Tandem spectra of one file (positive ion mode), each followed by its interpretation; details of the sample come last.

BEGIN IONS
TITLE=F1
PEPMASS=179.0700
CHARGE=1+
56.9653 2
58.0655 4
91.0542 4 C7H7+ loss of C3H4O3
102.9481 1
105.0699 2 C8H9+ loss of C2H2O3
119.0493 10 C8H7O+ loss of C2H4O2
123.0440 30 C7H7O2+ loss of C3H4O
133.0644 2 C9H9O+ loss of CH2O2
137.0598 2 C8H9O2+ loss of C2H2O
151.0751 10 C9H11O2+ loss of CO
155.9751 4
161.0599 12 C10H9O2+ loss of H2O
165.0365 1
179.0703 100 C10H11O3+ (precursor)
END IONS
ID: The ion is C10H11O3+. It comes off at 2.2 min.

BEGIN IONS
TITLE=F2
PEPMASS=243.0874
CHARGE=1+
53.0494 2
84.0807 2
96.0442 11 C5H6NO+
100.0758 3
103.0540 12 C8H7+
107.0488 3 C7H7O+
131.0490 9 C9H7O+
199.0603 2
200.1216 2
225.0776 7 C12H9N4O+ loss of H2O
243.0876 100 C12H11N4O2+ (precursor)
END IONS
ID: Best ion formula, uncertain: C12H11N4O2+. It comes off at 2.2 min.

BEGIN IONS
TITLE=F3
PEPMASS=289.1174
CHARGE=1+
55.0547 7 C4H7+
84.0809 12 C5H10N+
90.9766 10
101.0597 13 C5H9O2+
130.1228 10
170.0960 46 C12H12N+
180.0805 26 C13H10N+
182.0965 9 C13H12N+
188.0709 43 C11H10NO2+
189.1023 13 C11H13N2O+
210.0910 10 C14H12NO+ loss of CH5NO3
216.1022 100 C13H14NO2+ loss of C2H3NO2
266.0326 8
272.0912 48 C15H14NO4+ loss of NH3
END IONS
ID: The ion is C15H17N2O4+. It comes off at 2.3 min.

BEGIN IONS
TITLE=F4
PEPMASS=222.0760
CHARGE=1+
55.0547 71 C4H7+
58.0656 6 C3H8N+
59.0495 13 C3H7O+
83.0492 26 C5H7O+
84.0807 3
101.0597 100 C5H9O2+
119.0492 5 C8H7O+
122.0236 87 C6H4NO2+
140.0342 29 C6H6NO3+ loss of C5H6O
163.0752 6 C10H11O2+ loss of CHNO2
176.0708 18 C10H10NO2+ loss of CH2O2
178.1220 4
204.0650 4 C11H10NO3+ loss of H2O
222.0764 86 C11H12NO4+ (precursor)
END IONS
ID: The ion is C11H12NO4+. This ion alone may not settle the call. It comes off at 2.3 min.

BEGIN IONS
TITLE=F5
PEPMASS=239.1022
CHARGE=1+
55.0547 3
82.0654 2
84.0809 14 C5H10N+
101.0595 14 C5H9O2+
122.0236 15 C6H4NO2+
130.0859 2
148.1119 11 C10H14N+ loss of CHNO4
175.1231 22
193.0851 2
193.1334 2
194.1180 3
211.1433 13
221.1291 4
222.0762 100 C11H12NO4+ loss of NH3
END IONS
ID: The ion is C11H15N2O4+. It comes off at 2.3 min.

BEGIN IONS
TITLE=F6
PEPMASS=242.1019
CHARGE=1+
51.0049 4
70.0656 7
84.0810 9
125.0959 4 C8H13O+
149.0832 4
161.0599 36 C10H9O2+ loss of CH7NO3
179.0705 31 C10H11O3+ loss of CH5NO2
189.0546 100 C11H9O3+ loss of 2 H2O + NH3
193.8541 5
207.0654 7 C11H11O4+ loss of H2O + NH3
224.1289 8
END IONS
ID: The ion is C11H16NO5+. It comes off at 2.4 min.

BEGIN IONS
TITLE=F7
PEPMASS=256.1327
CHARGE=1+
55.0547 16 C4H7+
59.0495 3
83.0492 8 C5H7O+
84.0808 3
84.9598 1
101.0597 24 C5H9O2+
140.0701 3
156.0808 75 C11H10N+
157.0841 3
158.9275 1
232.9280 1
250.9388 1
256.1330 100 C16H18NO2+ (precursor)
END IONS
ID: Likely formula C16H18NO2 ([M]+, ion C16H18NO2+). It comes off at 2.4 min.
Candidates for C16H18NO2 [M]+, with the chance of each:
O=C(O)CCCC[n+]1ccc(-c2ccccc2)cc1 (in silico), p=18%
O=C(O)CCCC[n+]1cccc(-c2ccccc2)c1 (in silico), p=3%
other, p=79%

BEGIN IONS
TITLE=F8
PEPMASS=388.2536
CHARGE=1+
70.0654 5
84.0809 21
89.0597 100 C4H9O2+
99.0035 4
119.9139 5
130.0860 5
133.0859 63 C6H13O3+
166.1596 5 C11H20N+
177.1120 10 C8H17O4+
198.8438 4
251.0220 5
283.1781 5
371.2269 10 C16H35O9+ loss of NH3
END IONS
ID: The ion is C16H38NO9+. It comes off at 2.5 min.

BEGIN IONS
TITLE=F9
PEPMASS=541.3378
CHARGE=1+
84.0808 8 C5H10N+
98.0967 6 C6H12N+
112.1120 36 C7H14N+
129.1385 24 C7H17N2+
151.0751 9 C9H11O2+
155.1180 6 C8H15N2O+
191.0702 100 C11H11O3+
192.0739 5
247.1435 5 C14H19N2O2+
248.1279 18 C14H18NO3+
319.2010 6 C18H27N2O3+
362.2443 6 C20H32N3O3+
377.2554 12 C20H33N4O3+
541.3385 44 C30H45N4O5+ (precursor)
END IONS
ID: Likely formula C30H44N4O5 ([M+H]+, ion C30H45N4O5+). It comes off at 2.5 min.

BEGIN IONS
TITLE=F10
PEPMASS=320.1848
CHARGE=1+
55.0548 3 C4H7+
70.0653 6 C4H8N+
73.9433 3
84.0808 7 C5H10N+
100.0756 7 C5H10NO+
101.0598 8 C5H9O2+
198.8968 4
220.1339 31 C13H18NO2+
221.1290 4
233.1303 5
258.7759 4
320.1848 100 C18H26NO4+ (precursor)
END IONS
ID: The ion is C18H26NO4+. It comes off at 2.5 min.

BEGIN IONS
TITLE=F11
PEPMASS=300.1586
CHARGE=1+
55.0547 12 C4H7+
70.0654 1
83.0491 5 C5H7O+
84.0809 6 C5H10N+
86.0964 2 C5H12N+
101.0598 15 C5H9O2+
128.1070 21 C7H14NO+
142.1225 19 C8H16NO+
149.0597 2 C9H9O2+
149.1074 2
158.0968 5 C11H12N+
200.1069 40 C13H14NO+
201.1099 2
300.1591 100 C18H22NO3+ (precursor)
END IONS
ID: The ion is C18H22NO3+. It comes off at 2.6 min.

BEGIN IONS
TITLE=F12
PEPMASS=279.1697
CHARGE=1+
70.0653 3 C4H8N+
86.0965 41 C5H12N+
93.0700 1
120.0807 100 C8H10N+
121.0841 4
132.1017 3 C6H14NO2+
162.0552 3
166.0862 4
180.0659 3
234.1129 4
252.1228 4
261.0729 3
262.1050 2
279.1698 12 C15H23N2O3+ (precursor)
END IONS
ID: Putatively H-Phe-Leu-OH (C15H22N2O3, [M+H]+): CC(C)CC(NC(=O)C(N)Cc1ccccc1)C(=O)O The spectrum does not separate it from H-Leu-Phe-OH (CC(C)CC(N)C(=O)NC(Cc1ccccc1)C(=O)O). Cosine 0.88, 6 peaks. It comes off at 2.7 min.

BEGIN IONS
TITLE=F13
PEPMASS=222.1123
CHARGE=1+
55.0547 6 C4H7+
58.0655 7 C3H8N+
91.0542 4 C7H7+
101.0600 7 C5H9O2+
119.0493 6 C8H7O+
120.0886 4
122.0600 24 C7H8NO+
178.1227 7 C11H16NO+ loss of CO2
222.1127 100 C12H16NO3+ (precursor)
END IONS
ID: The ion is C12H16NO3+. It comes off at 2.7 min.

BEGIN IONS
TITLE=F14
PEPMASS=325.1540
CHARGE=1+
55.0547 10 C4H7+
59.0494 1
83.0492 4 C5H7O+
84.0808 1
101.0597 12 C5H9O2+
130.0651 1
195.0921 1
196.0995 2
197.1063 1
206.0833 1
207.0919 4 C14H11N2+
225.1022 46 C14H13N2O+
226.1055 3
325.1540 100 C19H21N2O3+ (precursor)
END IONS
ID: Formula only (level 4): C19H20N2O3, [M+H]+. It comes off at 2.7 min.

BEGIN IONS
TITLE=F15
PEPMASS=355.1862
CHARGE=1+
68.0499 3
70.0654 4
84.0809 8 C5H10N+
150.0915 10 C9H12NO+
160.0758 3
178.0862 95 C10H12NO2+
181.1335 3
196.0974 7 C10H14NO3+
206.0811 100 C11H12NO3+
224.0917 78 C11H14NO4+
291.1705 4
337.1757 86 C17H25N2O5+ loss of H2O
338.1796 7
355.1816 17
END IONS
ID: Best ion formula, uncertain: C17H27N2O6+. It comes off at 2.7 min.

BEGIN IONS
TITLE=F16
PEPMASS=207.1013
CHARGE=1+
84.9597 70
91.0542 33 C7H7+
105.0701 20 C8H9+
117.0694 15 C9H9+ loss of C3H6O3
119.0855 67 C9H11+ loss of C3H4O3
125.0599 22 C7H9O2+ loss of C5H6O
125.9862 16
133.1013 32 C10H13+ loss of C2H2O3
143.0852 21 C11H11+ loss of CH2O2 + H2O
143.9967 19
161.0961 100 C11H13O+ loss of CH2O2
179.1065 25 C11H15O2+ loss of CO
189.0908 23 C12H13O2+ loss of H2O
207.1001 29 C12H15O3+ (precursor)
END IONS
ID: The ion is C12H15O3+. It comes off at 2.8 min.
Candidates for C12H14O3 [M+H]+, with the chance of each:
4-methyl-2-oxatricyclo[6.3.1.04,12]dodec-7-ene-3,9-dione, CC12CCC=C3C(=O)CCC(OC1=O)C32, p=8%
3a,4,5,6,9,10-hexahydro-1H-benzo[d][1]benzofuran-2,8-dione, O=C1C=C2CCCC3OC(=O)CC23CC1, p=8%
CC12CCC(=O)C1C1(C=CC(=O)O1)CC2, p=6%
other, p=78%

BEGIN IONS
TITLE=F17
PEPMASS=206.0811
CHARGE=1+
116.0524 2
118.0650 67 C8H8N+ loss of C3H4O3
130.0650 52 C9H8N+ indolylmethyl (quinolinium)
131.0727 3
132.0809 18 C9H10N+ loss of C2H2O3
144.0804 15 C10H10N+ loss of CH2O3
146.0599 50 C9H8NO+ loss of C2H4O2
160.0757 85 C10H10NO+ loss of CH2O2
161.0791 3
165.1019 3
170.0600 41 C11H8NO+ loss of 2 H2O
188.0704 100 C11H10NO2+ loss of H2O
189.0737 6
206.0811 68 C11H12NO3+ (precursor)
END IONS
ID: Neutral formula C11H11NO3 ([M+H]+); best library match Indolelactic acid, SMILES O=C(O)C(O)Cc1c[nH]c2ccccc12. Regioisomers cannot be ruled out by MS2. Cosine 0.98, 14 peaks. It comes off at 2.8 min.

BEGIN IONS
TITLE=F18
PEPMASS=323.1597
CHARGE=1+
55.0545 2
84.0810 10 C5H10N+
86.0967 7 C5H12N+
96.0446 9 C5H6NO+
96.0808 2
110.0604 2
124.0756 37 C7H10NO+
130.0867 3
136.0757 13 C8H10NO+
164.0706 100 C9H10NO2+
182.0813 81 C9H12NO3+
183.0850 2
223.1455 3
306.1368 2
END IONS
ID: Best ion formula, uncertain: C16H23N2O5+. It comes off at 2.8 min.

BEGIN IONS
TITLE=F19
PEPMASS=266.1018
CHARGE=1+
55.0547 8 C4H7+
83.0492 2 C5H7O+
101.0597 10 C5H9O2+
110.0599 2 C6H8NO+
138.0549 6 C7H8NO2+
152.0714 6 C8H10NO2+
166.0498 17 C8H8NO3+
192.1022 2 C11H14NO2+ loss of C2H2O3
193.0845 2
202.0871 2 C12H12NO2+ loss of CH2O2 + H2O
210.1122 9 C11H16NO3+ loss of C2O2
220.0970 3 C12H14NO3+ loss of CH2O2
238.1075 28 C12H16NO4+ loss of CO
266.1022 100 C13H16NO5+ (precursor)
END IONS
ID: The ion is C13H16NO5+. It comes off at 2.9 min.

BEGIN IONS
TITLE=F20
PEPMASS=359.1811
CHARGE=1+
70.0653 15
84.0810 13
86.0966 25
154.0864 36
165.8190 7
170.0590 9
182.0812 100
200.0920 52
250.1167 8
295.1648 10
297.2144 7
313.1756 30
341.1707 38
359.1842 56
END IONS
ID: Not annotated. It comes off at 2.9 min.

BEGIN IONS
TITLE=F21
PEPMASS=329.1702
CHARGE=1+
84.0808 11 C5H10N+
86.0965 32 C5H12N+
132.1015 6 C6H14NO2+
142.0866 7 C7H12NO2+
152.0704 98 C8H10NO2+
154.0857 8 C8H12NO2+
170.0812 100 C8H12NO3+
197.0919 10 C9H13N2O3+
229.0965 19 C13H13N2O2+
230.1012 6
247.1327 18
265.1564 9
283.1659 9 C14H23N2O4+ loss of CH2O2
311.1615 8 C15H23N2O5+ loss of H2O
END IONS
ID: Likely formula C15H24N2O6 ([M+H]+, ion C15H25N2O6+). It comes off at 2.9 min.

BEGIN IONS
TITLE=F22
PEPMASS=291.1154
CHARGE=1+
69.0703 9 C5H9+
74.0238 4
130.0651 29 C9H8N+
144.0807 61 C10H10N+
146.0602 22 C9H8NO+
150.0550 35 C8H8NO2+
156.0807 24 C11H10N+
168.0811 4
170.0964 100 C12H12N+
182.0965 10 C13H12N+
188.0705 34 C11H10NO2+
218.0997 12 C13H16NS+ loss of C2H3NO2
243.1128 57 C14H15N2O2+ loss of CH4S
291.1149 9 C15H19N2O2S+ (precursor)
END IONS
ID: Likely formula C15H18N2O2S ([M+H]+, ion C15H19N2O2S+). It comes off at 2.9 min.
Candidates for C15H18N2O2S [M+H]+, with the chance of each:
CSCCC1NC(C(=O)O)Cc2c1[nH]c1ccccc21 (in silico), p=19%
other, p=81%

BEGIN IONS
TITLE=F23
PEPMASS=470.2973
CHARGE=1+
70.0654 57 C4H8N+
84.0810 4
86.0964 12 C5H12N+
95.0490 2
116.0705 4
143.1177 25 C7H15N2O+
169.0965 3
171.1127 21 C8H15N2O2+
190.9212 2
229.1544 100 C11H21N2O3+
230.1591 4
242.1509 3
277.8106 2
300.1909 3
END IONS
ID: Likely formula C22H39N5O6 ([M+H]+, ion C22H40N5O6+). Class: Polypeptides. It comes off at 3.0 min.

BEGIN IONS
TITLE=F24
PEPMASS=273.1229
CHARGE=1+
69.0969 2
73.1003 2
84.0809 99 C5H10N+
93.1123 2
131.0857 3
148.0755 29 C9H10NO+
162.0548 31 C9H8NO2+
232.9276 3
273.1233 100 C15H17N2O3+ (precursor)
END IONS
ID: The ion is C15H17N2O3+. It comes off at 3.0 min.
Candidates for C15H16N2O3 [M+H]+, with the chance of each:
N-(2-oxochromen-6-yl)piperidine-2-carboxamide, O=C(Nc1ccc2oc(=O)ccc2c1)C1CCCCN1, p=10%
other, p=90%

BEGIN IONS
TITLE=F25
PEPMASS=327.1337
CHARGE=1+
84.0809 68 C5H10N+
134.0968 9 C9H12N+
148.0393 13 C8H6NO2+
166.0863 6 C9H12NO2+
182.0810 25 C9H12NO3+
210.0914 12 C14H12NO+
212.0704 11 C13H10NO2+
236.1073 24 C16H14NO+ loss of C2H5NO3
252.1014 17 C16H14NO2+ loss of C2H5NO2
263.1183 15 C17H15N2O+ loss of CH2O2 + H2O
264.1015 100 C17H14NO2+ loss of CH5NO2
265.1056 5
281.1275 77 C17H17N2O2+ loss of CH2O2
327.1327 17 C18H19N2O4+ (precursor)
END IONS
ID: Likely formula C18H18N2O4 ([M+H]+, ion C18H19N2O4+). It comes off at 3.1 min.
Candidates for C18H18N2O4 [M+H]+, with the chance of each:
NC(CCCCN1C(=O)c2cccc3cccc(c23)C1=O)C(=O)O (in silico), p=18%
other, p=82%

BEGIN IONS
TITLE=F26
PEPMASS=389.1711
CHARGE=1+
70.0655 12 C4H8N+
84.0809 6 C5H10N+
122.0968 6 C8H12N+
150.0915 5 C9H12NO+
152.9231 5
178.0862 78 C10H12NO2+
180.1020 6 C10H14NO2+
206.0809 100 C11H12NO3+
224.0915 56 C11H14NO4+
227.0058 5
280.0963 6 C17H14NO3+
310.1192 6
366.3572 6
371.1606 49 C20H23N2O5+ loss of H2O
END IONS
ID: The ion is C20H25N2O6+. It comes off at 3.2 min.

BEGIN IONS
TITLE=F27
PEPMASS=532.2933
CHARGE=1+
95.0859 8 C7H11+
126.0219 100 C2H8NO3S+
159.1176 9 C12H15+
196.0275 14 C5H10NO5S+
208.0639 50 C7H14NO4S+
211.1477 17 C16H19+
253.1601 8
293.2273 8
317.2250 13 C24H29+
335.2365 50 C24H31O+
353.2475 22 C24H33O2+
460.2526 27 C26H38NO4S+ loss of H8O4
478.2615 27 C26H40NO5S+ loss of 3 H2O
496.2734 14 C26H42NO6S+ loss of 2 H2O
END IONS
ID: Likely formula C26H45NO8S ([M+H]+, ion C26H46NO8S+). It comes off at 3.4 min.
Candidates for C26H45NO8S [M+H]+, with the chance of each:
CC(CCC(=O)NCCS(=O)(=O)O)C1CCC2(O)C3C(O)CC4CC(O)CC(O)C4(C)C3CCC12C, p=4%
CC(CCC(=O)NCCS(=O)(=O)O)C1CCC2C3C(O)C(O)C4CC(O)CCC4(C)C3CC(O)C12C (in silico), p=3%
CC(CCC(=O)NCCS(=O)(=O)O)C1C(O)CC2C3C(O)C(O)C4CC(O)CCC4(C)C3CCC21C (in silico), p=3%
other, p=90%

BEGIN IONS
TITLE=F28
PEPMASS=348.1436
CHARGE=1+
221.0957 4 C16H13O+
225.0910 10 C15H13O2+
239.1063 2
249.0905 8 C17H13O2+ loss of CH9NO4
253.0857 15 C16H13O3+ loss of C2H9NO3
267.1013 25 C17H15O3+ loss of CH7NO3
268.1043 1
271.0964 3
277.0855 4 C18H13O3+ loss of H9NO3
285.1118 2
295.0960 100 C18H15O4+ loss of 2 H2O + NH3
296.0994 9
313.1064 12 C18H17O5+ loss of H2O + NH3
314.1095 1
END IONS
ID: The ion is C18H22NO6+. It comes off at 3.4 min.

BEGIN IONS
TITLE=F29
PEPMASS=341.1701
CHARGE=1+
86.0965 23 C5H12N+
126.0549 13 C6H8NO2+
140.0705 19 C7H10NO2+
154.0861 14 C8H12NO2+
164.0706 16 C9H10NO2+
166.0498 9 C8H8NO3+
166.0862 32 C9H12NO2+
182.0811 100 C9H12NO3+
192.0655 7 C10H10NO3+
210.0759 8 C10H12NO4+
251.1388 7 C13H19N2O3+ loss of C3H6O3
295.1646 21 C15H23N2O4+ loss of CH2O2
297.1438 8 C14H21N2O5+ loss of C2H4O
341.1711 65 C16H25N2O6+ (precursor)
END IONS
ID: The ion is C16H25N2O6+. It comes off at 3.5 min.

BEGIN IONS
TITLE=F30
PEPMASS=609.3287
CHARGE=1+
158.0006 5
180.1025 7 C10H14NO2+
231.0190 5
255.1148 6
299.1393 8 C17H19N2O3+
301.1530 8
343.1659 26 C19H23N2O4+
344.1718 21 C16H26NO7+
359.1614 9 C19H23N2O5+
394.2115 7 C23H28N3O3+
438.2063 6
466.2331 100 C26H32N3O5+
467.2396 34 C26H33N3O5+•
591.3193 23 C33H43N4O6+ loss of H2O
END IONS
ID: Likely formula C33H44N4O7 ([M+H]+, ion C33H45N4O7+). It comes off at 3.6 min.

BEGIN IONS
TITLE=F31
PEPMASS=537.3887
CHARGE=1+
84.0808 100 C5H10N+
93.0697 5 C7H9+
105.0042 5
129.1024 47 C6H13N2O+
130.0864 66 C6H12NO2+
139.1700 6
147.1136 26 C6H15N2O2+
148.0040 8
537.3862 29 C30H53N2O6+ (precursor)
END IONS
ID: The ion is C30H53N2O6+. It comes off at 3.6 min.

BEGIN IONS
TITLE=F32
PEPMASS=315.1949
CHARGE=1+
95.0855 10 C7H11+
105.0699 27 C8H9+
107.0855 8 C8H11+
119.0856 26 C9H11+
133.1010 8 C10H13+
137.0961 19
147.1168 29 C11H15+
149.0601 8
193.1223 34 C12H17O2+
195.1161 16 C15H15+
251.1793 22 C19H23+ loss of CH2O2 + H2O
269.1888 42 C19H25O+ loss of CH2O2
297.1845 30 C20H25O2+ loss of H2O
315.1970 100 C20H27O3+ (precursor)
END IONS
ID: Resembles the [M+H-H2O]+ spectrum of a known compound (C=C1CCC2C(C)(C(=O)O)CCCC2(C)C1CCC(=CCO)CO, m/z 319.2268); the precursor differs by -H4. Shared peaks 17, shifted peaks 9. That gives C20H27O3+. Treat the relationship as a lead only. It comes off at 3.8 min.

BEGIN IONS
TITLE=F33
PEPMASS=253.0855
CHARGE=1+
98.0313 6
211.0753 100 C14H11O2+ loss of C2H2O
211.1065 7
253.0856 60 C16H13O3+ (precursor)
END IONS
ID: The ion is C16H13O3+. It comes off at 3.9 min.
Candidates, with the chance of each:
(9-oxo-10H-anthracen-2-yl) acetate, CC(=O)Oc1ccc2c(c1)C(=O)c1ccccc1C2 as [M+H]+, p=12%
(4-acetyloxy-3-phenylphenyl) acetate, CC(=O)Oc1ccc(OC(C)=O)c(-c2ccccc2)c1 as [M+H-H2O]+, p=4%
1-(7-acetyldibenzofuran-3-yl)ethanone, CC(=O)c1ccc2c(c1)oc1cc(C(C)=O)ccc12 as [M+H]+, p=4%
(3-phenyl-1-benzofuran-5-yl) acetate, CC(=O)Oc1ccc2occ(-c3ccccc3)c2c1 as [M+H]+, p=4%
other, p=76%

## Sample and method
Organism or sample type: Rattus norvegicus
Mass spectrometer: Q Exactive
Preparation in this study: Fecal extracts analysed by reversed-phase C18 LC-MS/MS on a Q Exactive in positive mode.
Material: feces
Treatment: control diet
Title: ONR Primary - Rat - fecal
Keywords: ONR, Stool, metabolomics, sleep, GNPS
